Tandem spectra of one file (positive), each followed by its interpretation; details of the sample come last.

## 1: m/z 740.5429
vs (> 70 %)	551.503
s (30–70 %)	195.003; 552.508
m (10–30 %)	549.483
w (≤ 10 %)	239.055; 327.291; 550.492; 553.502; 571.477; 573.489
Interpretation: [M+NH4]+ of PG 32:0, C38H75O10P (rule-based lipid annotation). tR 724 s.
Peak assignments: 239.055: C11H11O6+; 327.291: C20H39O3+; 551.503: C35H67O4+ loss of C3H12NO6P; 573.489: C37H65O4+ loss of CH14NO6P

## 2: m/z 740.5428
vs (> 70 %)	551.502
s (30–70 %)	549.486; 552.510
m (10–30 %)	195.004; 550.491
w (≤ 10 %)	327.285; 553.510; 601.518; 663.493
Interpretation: PG 32:0, C38H75O10P, [M+NH4]+; phosphatidylglycerol (or its isomer BMP) by its class-specific fragments. tR 560 s.
Peak assignments: 549.486: C35H65O4+ loss of C3H14NO6P; 551.502: C35H67O4+ loss of C3H12NO6P; 663.493: C36H72O8P+ loss of C2H7NO2

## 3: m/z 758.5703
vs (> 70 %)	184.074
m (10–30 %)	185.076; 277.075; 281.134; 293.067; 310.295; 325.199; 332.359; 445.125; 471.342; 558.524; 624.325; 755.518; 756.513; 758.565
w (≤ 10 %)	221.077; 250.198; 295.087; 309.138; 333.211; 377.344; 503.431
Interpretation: Lipid: PC 34:2 (C42H80NO8P, [M+H]+). Sum composition; the individual chains are not resolved. tR 612 s.
Peak assignments: 184.074: C5H15NO4P+; 325.199: C18H29O5+; 471.342: C23H52O7P+; 558.524: C37H68NO2+; 758.565: precursor

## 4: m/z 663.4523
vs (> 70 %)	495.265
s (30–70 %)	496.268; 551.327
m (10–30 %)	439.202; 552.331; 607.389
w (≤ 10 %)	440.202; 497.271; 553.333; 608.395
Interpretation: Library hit: Tris(2,4-di-tert-butylphenyl)phosphate; C42H63O4P; [M+H]+; C(C)(C)(C)c1cc(C(C)(C)C)ccc1OP(=O)(Oc1ccc(C(C)(C)C)cc1C(C)(C)C)Oc1ccc(C(C)(C)C)cc1C(C)(C)C. tR 680 s.
Peak assignments: 439.202: C26H32O4P+; 495.265: C30H40O4P+ loss of C12H24; 551.327: C34H48O4P+ loss of C8H16; 607.389: C38H56O4P+ loss of C4H8

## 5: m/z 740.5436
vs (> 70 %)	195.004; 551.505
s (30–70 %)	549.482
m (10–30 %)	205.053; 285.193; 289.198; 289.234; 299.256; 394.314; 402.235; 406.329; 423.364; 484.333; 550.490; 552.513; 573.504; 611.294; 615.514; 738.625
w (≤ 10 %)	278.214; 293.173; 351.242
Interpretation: Fragments are those of a phosphatidylglycerol (or its isomer BMP). Mass fits PG 32:0, C38H75O10P, as [M+NH4]+. Only the total of carbons and double bonds is known. tR 700 s.
Peak assignments: 299.256: C18H35O3+; 394.314: C20H44NO6+; 551.505: C35H67O4+ loss of C3H12NO6P

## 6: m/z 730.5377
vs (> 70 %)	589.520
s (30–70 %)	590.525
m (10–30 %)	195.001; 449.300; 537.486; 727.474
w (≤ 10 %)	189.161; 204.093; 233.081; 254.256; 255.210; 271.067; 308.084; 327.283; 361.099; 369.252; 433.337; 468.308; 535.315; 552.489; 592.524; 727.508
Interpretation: Lipid: PE 35:2 (C40H76NO8P, [M+H]+). Only the total of carbons and double bonds is known. tR 589 s.
Peak assignments: 233.081: C13H13O4+; 255.210: C19H27+; 468.308: C22H47NO7P+; 537.486: C34H65O4+ loss of C6H12NO4P; 589.520: C38H69O4+ loss of C2H8NO4P

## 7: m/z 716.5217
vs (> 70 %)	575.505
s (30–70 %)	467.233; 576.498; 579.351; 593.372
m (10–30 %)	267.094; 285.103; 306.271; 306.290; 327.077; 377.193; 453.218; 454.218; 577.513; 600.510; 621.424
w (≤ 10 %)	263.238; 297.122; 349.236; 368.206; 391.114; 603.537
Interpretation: Fragments are those of a phosphatidylethanolamine. Mass fits PE 34:2, C39H74NO8P, as [M+H]+. Only the total of carbons and double bonds is known. tR 585 s.
Peak assignments: 263.238: C18H31O+; 349.236: C21H33O4+; 575.505: C37H67O4+ loss of C2H8NO4P; 576.498: C36H66NO4+ loss of C3H9O4P; 600.510: C35H71NO4P+ loss of C4H4O4

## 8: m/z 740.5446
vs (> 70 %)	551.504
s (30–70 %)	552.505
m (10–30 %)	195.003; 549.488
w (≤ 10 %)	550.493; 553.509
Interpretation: Fragments are those of a phosphatidylglycerol (or its isomer BMP). Mass fits PG 32:0, C38H75O10P, as [M+NH4]+. tR 725 s.
Peak assignments: 549.488: C35H65O4+ loss of C3H14NO6P; 550.493: C31H69NO4P+ loss of C7H10O6; 551.504: C35H67O4+ loss of C3H12NO6P

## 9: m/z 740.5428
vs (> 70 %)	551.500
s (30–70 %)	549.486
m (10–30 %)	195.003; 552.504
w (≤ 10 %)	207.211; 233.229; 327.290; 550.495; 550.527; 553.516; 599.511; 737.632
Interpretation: Fragments are those of a phosphatidylglycerol (or its isomer BMP). Mass fits PG 32:0, C38H75O10P, as [M+NH4]+. Only the total of carbons and double bonds is known. tR 653 s.
Peak assignments: 207.211: C15H27+; 327.290: C20H39O3+; 549.486: C35H65O4+ loss of C3H14NO6P; 550.495: C31H69NO4P+ loss of C7H10O6; 553.516: C35H69O4+ loss of C3H10NO6P

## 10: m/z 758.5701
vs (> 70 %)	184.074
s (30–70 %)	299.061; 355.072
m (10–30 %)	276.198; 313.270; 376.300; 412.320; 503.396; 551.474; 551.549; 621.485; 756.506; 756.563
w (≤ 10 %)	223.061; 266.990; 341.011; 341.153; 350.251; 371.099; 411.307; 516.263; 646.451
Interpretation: Fragments are those of a phosphatidylcholine. Mass fits PC 34:2, C42H80NO8P, as [M+H]+. tR 651 s.
Peak assignments: 184.074: C5H15NO4P+; 376.300: C27H38N+; 503.396: C31H53NO4+•

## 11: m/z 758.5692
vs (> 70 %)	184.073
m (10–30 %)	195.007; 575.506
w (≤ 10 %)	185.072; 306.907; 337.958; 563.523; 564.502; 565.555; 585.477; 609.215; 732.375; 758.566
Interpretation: phosphatidylcholine; PC 34:2; C42H80NO8P; [M+H]+. Only the total of carbons and double bonds is known. tR 730 s.
Peak assignments: 184.073: C5H15NO4P+; 565.555: C37H73O3+ loss of C5H8NO5P; 758.566: precursor

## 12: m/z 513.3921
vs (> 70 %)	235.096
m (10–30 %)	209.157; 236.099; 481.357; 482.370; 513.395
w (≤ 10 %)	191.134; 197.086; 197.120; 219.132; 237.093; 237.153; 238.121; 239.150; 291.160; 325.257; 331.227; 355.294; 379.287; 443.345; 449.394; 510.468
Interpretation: No confident match or formula. tR 603 s.

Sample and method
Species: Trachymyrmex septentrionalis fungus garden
Mass spectrometer: maXis
Study design: Fungus garden samples from the ant Trachymyrmex septentrionalis were collected at several sites and extracted for untargeted LC-MS/MS. The data serve as a test set for the Network Annotation Propagation tool, with no experimental comparison.
Method: C18 reversed phase, ESI, maXis Q-TOF
Extract: dichloromethane/methanol
Material: fungus garden
Dataset: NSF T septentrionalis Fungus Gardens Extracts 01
